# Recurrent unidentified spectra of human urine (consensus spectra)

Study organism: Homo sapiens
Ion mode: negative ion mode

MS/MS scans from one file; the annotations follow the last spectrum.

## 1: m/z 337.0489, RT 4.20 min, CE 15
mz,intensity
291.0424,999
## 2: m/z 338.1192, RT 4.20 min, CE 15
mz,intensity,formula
166.0985,254,C8H12N3O-
243.1141,138,C14H15N2O2- (loss of CH5NO2S)
260.1406,999,C14H18N3O2- (loss of CH2O2S)
264.0992,80,C12H14N3O4- (loss of C3H6S)
304.1305,77,C15H18N3O4- (loss of H2S)
338.1180,646,C15H20N3O4S- precursor
## 3: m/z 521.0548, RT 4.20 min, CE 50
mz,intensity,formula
79.9561,53,
119.0490,122,C8H7O-
180.0655,486,C9H10NO3-
185.9981,64,
199.0060,452,C8H7O4S-
215.0009,161,
260.0226,999,
261.0260,74,
## 4: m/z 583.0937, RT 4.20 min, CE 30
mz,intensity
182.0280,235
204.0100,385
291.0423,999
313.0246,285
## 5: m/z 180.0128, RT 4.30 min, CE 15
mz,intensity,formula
146.0247,30,
147.0325,5,C8H5NO2-•
152.0177,5,C7H6NOS- (loss of CO)
164.9891,13,
180.0125,999,C8H6NO2S- precursor
## 6: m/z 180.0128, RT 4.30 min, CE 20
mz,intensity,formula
138.0196,9,
146.0247,123,
147.0325,27,C8H5NO2-•
152.0176,31,C7H6NOS- (loss of CO)
164.9889,22,
180.0125,999,C8H6NO2S- precursor
## 7: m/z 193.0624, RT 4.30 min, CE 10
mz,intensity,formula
92.0505,31,C6H6N-
149.0720,244,C8H9N2O- (loss of CO2)
193.0619,999,C9H9N2O3- precursor
## 8: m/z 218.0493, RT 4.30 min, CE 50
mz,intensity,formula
57.0340,51,C3H5O-
70.9955,999,C3H3S-
84.0449,124,C4H6NO-
89.0061,492,C3H5OS-
96.9595,265,HO4S-
98.9553,135,
107.0496,140,C7H7O-
135.0446,160,C8H7O2- (loss of H5NO2S)
156.9388,158,
## 9: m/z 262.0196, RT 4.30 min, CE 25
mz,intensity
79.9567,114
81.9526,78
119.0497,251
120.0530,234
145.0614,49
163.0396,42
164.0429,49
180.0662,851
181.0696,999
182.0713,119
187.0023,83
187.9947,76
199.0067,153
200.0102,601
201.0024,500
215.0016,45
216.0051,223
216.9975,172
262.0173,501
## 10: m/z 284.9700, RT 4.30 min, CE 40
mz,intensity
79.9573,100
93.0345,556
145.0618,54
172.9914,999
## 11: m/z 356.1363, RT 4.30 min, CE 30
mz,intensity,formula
59.0137,16,C2H3O2-
71.0136,15,C3H3O2-
72.0089,39,C2H2NO2-
73.0293,8,C3H5O2-
85.0292,12,C4H5O2-
101.0243,17,C4H5O3-
113.0243,19,C5H5O3-
172.9912,70,
173.9948,26,
177.0556,38,C10H9O3-
194.0822,206,C10H12NO3-
243.0298,10,C13H7O5-
276.9724,14,
338.1246,18,C16H20NO7- (loss of H2O)
339.1086,47,C16H19O8- (loss of NH3)
356.1351,999,C16H22NO8- precursor
## 12: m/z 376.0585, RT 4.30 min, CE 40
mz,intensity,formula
85.0294,65,C4H5O2-
93.0345,95,
96.9600,742,HO4S-
113.0243,73,C5H5O3-
133.0154,49,
138.9705,49,C2H3O5S-
152.9863,109,C3H5O5S-
161.0481,45,
162.0562,50,
164.0578,999,C6H6N5O-
172.9914,275,
173.9950,48,
210.9919,687,
376.0574,49,C11H14N5O8S- precursor
## 13: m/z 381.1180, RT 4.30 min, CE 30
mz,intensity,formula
70.0298,47,
113.0243,41,
114.0195,246,C4H4NO3-
134.0471,999,
172.9913,110,
205.0844,765,C8H9N6O-
231.0637,110,
249.0743,556,C9H9N6O3-
265.0032,68,
337.0331,51,
## 14: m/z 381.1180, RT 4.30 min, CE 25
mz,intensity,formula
113.0243,164,C5H5O3-
114.0195,268,C4H4NO3-
134.0471,534,
167.0346,70,C8H7O4-
172.9914,170,
205.0844,958,C8H9N6O-
212.9808,59,
222.9922,70,
231.0634,168,
241.0033,43,
249.0743,999,C9H9N6O3-
265.0032,224,
267.0721,76,C10H11N4O5-
279.0188,72,
296.9931,80,
319.0136,78,
320.9930,77,
337.0335,260,
381.1178,191,C14H17N6O7- precursor
## 15: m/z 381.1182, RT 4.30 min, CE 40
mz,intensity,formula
114.0196,82,C4H4NO3-
134.0471,999,
172.9914,45,
205.0844,163,C8H9N6O-
249.0743,49,C9H9N6O3-
## 16: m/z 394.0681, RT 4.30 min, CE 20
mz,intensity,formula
96.9590,999,HO4S-
274.8239,59,
303.7732,41,
## 17: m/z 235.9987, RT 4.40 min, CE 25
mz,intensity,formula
79.9566,42,
80.9646,365,HO3S-
96.9596,120,HO4S-
111.0194,410,C4H3N2O2-
113.0349,50,C4H5N2O2-
152.9170,45,
154.0253,260,C5H4N3O3- (loss of H2O3S)
154.9128,49,
156.0409,999,C5H6N3O3- (loss of SO3)
156.8943,521,
156.9099,270,
156.9260,42,
161.9173,43,
163.8872,61,
168.0298,80,
177.9123,52,
181.8976,46,
218.8850,278,
235.9980,111,C5H6N3O6S- precursor
## 18: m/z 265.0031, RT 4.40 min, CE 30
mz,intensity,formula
79.9572,999,
80.9651,76,HO3S-
148.9096,40,
154.9984,42,
168.0061,40,
170.0219,727,C7H6O5-•
183.0298,135,C8H7O5- (loss of H2O3S)
185.0453,101,C8H9O5- (loss of SO3)
205.9895,76,
219.8453,44,
249.9791,124,C7H6O8S-•
265.0045,60,C8H9O8S- precursor
## 19: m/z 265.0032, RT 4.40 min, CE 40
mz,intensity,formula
79.9573,999,
80.9651,81,HO3S-
154.9985,362,
168.0063,74,
170.0220,770,C7H6O5-•
183.0298,45,C8H7O5- (loss of H2O3S)
205.9899,54,
## 20: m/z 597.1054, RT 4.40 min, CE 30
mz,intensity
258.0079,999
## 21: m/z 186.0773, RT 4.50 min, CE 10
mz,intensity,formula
79.9572,37,
88.0400,13,C3H6NO2- (loss of C5H6O2)
102.0558,29,C4H8NO2- (loss of C4H4O2)
114.0195,200,C4H4NO3- (loss of C4H8O)
114.0558,22,C5H8NO2- (loss of C3H4O2)
142.0871,14,C7H12NO2- (loss of CO2)
142.8979,14,
158.0822,71,C7H12NO3- (loss of CO)
158.8931,33,
168.0661,8,C8H10NO3- (loss of H2O)
170.9756,29,
186.0770,999,C8H12NO4- precursor
## 22: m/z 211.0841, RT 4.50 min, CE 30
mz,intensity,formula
97.0405,573,C4H5N2O-
111.0436,293,C4H5N3O-•
136.0514,57,C6H6N3O- (loss of C2H5NO2)
154.0620,88,C6H8N3O2- (loss of C2H3NO)
168.0651,999,C6H8N4O2-•
183.0887,351,C7H11N4O2- (loss of CO)
193.0730,80,C8H9N4O2- (loss of H2O)
211.0836,966,C8H11N4O3- precursor
## 23: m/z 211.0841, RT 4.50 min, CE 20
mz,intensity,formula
97.0405,73,C4H5N2O-
111.0436,7,
136.0514,9,C6H6N3O- (loss of C2H5NO2)
154.0620,25,C6H8N3O2- (loss of C2H3NO)
165.0766,5,
168.0652,102,C6H8N4O2-•
183.0887,104,C7H11N4O2- (loss of CO)
193.0730,27,C8H9N4O2- (loss of H2O)
196.0602,9,
211.0836,999,C8H11N4O3- precursor
## 24: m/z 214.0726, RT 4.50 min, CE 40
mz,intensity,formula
72.0090,90,C2H2NO2-
142.0509,999,C6H8NO3- (loss of C3H4O2)
## 25: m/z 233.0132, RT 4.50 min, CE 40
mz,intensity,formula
79.9573,105,
109.0294,69,C6H5O2-
123.0451,999,C7H7O2-
135.0452,60,C8H7O2- (loss of H2O4S)
153.0194,111,C7H5O4- (loss of CH4O2S)
153.0557,582,C8H9O3- (loss of SO3)

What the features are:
1 (337.0489): Not annotated.
2 (338.1192): Likely formula C15H21N3O4S ([M-H]-, ion C15H20N3O4S-). (p = 0.91).
Chance of each structure for C15H21N3O4S [M-H]-: CC1(C)SC(CNC(=O)C(N)c2ccc(O)cc2)NC1C(=O)O (0.46) | none of these (0.54)
3 (521.0548): Ion formula C18H21N2O12S2-; adduct and structure open. (p = 0.99)
4 (583.0937): Unassigned.
5 (180.0128): Likely formula C8H7NO2S ([M-H]-, ion C8H6NO2S-).
Chance of each structure for C8H7NO2S [M-H]-: 2,7-dihydroxy-6-methylbenzothiazole, Cc1ccc2nc(O)sc2c1O (0.09) | O=C1CSc2cc(O)ccc2N1 (0.08) | Cc1cc(O)cc2oc(=S)[nH]c12 (in silico) (0.04) | none of these (0.79)
6 (180.0128): Ion formula C8H6NO2S-; adduct and structure open.
7 (193.0624): Likely formula C9H10N2O3 ([M-H]-, ion C9H9N2O3-).
Chance of each structure for C9H10N2O3 [M-H]-: 4-Aminohippuric acid, Nc1ccc(C(=O)NCC(=O)O)cc1 (0.30) | none of these (0.70)
8 (218.0493): Best formula C8H13NO4S as [M-H]-; not identified further.
9 (262.0196): Unknown.
10 (284.9700): Not annotated.
11 (356.1363): Likely formula C16H23NO8 ([M-H]-, ion C16H22NO8-). (p = 0.98)
12 (376.0585): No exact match. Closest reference: Inosine 5'-sulfate, O=c1[nH]cnc2c1ncn2C1OC(COS(=O)(=O)O)C(O)C1O ([M-H]- 347.0303), shifted by +29.0265 (+CH3N). That gives C11H15N5O8S ([M-H]-). The link is tentative.
13 (381.1180): Level 3: related to the [M-H]- ion of S-N6-succinyladenosine, O=C(O)CC(Nc1ncnc2c1ncn2C1OC(CO)C(O)C1O)C(=O)O, with +HN -O (-0.9840 Da). Likely C14H18N6O7, observed as [M-H]-. Reads as O replaced by NH (such as acid to amide). Treat the relationship as a lead only.
14 (381.1180): Likely formula C14H18N6O7 ([M-H]-, ion C14H17N6O7-). (p = 0.98)
15 (381.1182): Likely formula C14H18N6O7 ([M-H]-, ion C14H17N6O7-). (p = 0.98)
16 (394.0681): Ion formula C11H16N5O9S-; adduct and structure open. This ion alone may not settle the call.
17 (235.9987): Likely formula C5H7N3O6S ([M-H]-, ion C5H6N3O6S-).
18 (265.0031): Likely formula C8H10O8S ([M-H]-, ion C8H9O8S-). (p = 0.99)
19 (265.0032): Likely formula C8H10O8S ([M-H]-, ion C8H9O8S-). (p = 0.99)
20 (597.1054): No confident match or formula.
21 (186.0773): Likely formula C8H13NO4 ([M-H]-, ion C8H12NO4-).
22 (211.0841): Likely formula C8H12N4O3 ([M-H]-, ion C8H11N4O3-).
Chance of each structure for C8H12N4O3 [M-H]-: CN(C=O)c1c(N)n(C)c(=O)n(C)c1=O (0.30) | 8-hydroxy-1,3,7-trimethyl-8,9-dihydropurine-2,6-dione, CN1c2c(n(C)c(=O)n(C)c2=O)NC1O (0.04) | none of these (0.66)
23 (211.0841): Likely formula C8H12N4O3 ([M-H]-, ion C8H11N4O3-). (p = 0.99).
Chance of each structure for C8H12N4O3 [M-H]-: CN(C=O)c1c(N)n(C)c(=O)n(C)c1=O (0.30) | 8-hydroxy-1,3,7-trimethyl-8,9-dihydropurine-2,6-dione, CN1c2c(n(C)c(=O)n(C)c2=O)NC1O (0.04) | none of these (0.66)
24 (214.0726): Likely formula C9H13NO5 ([M-H]-, ion C9H12NO5-).
25 (233.0132): Likely formula C8H10O6S ([M-H]-, ion C8H9O6S-). (p = 0.97)
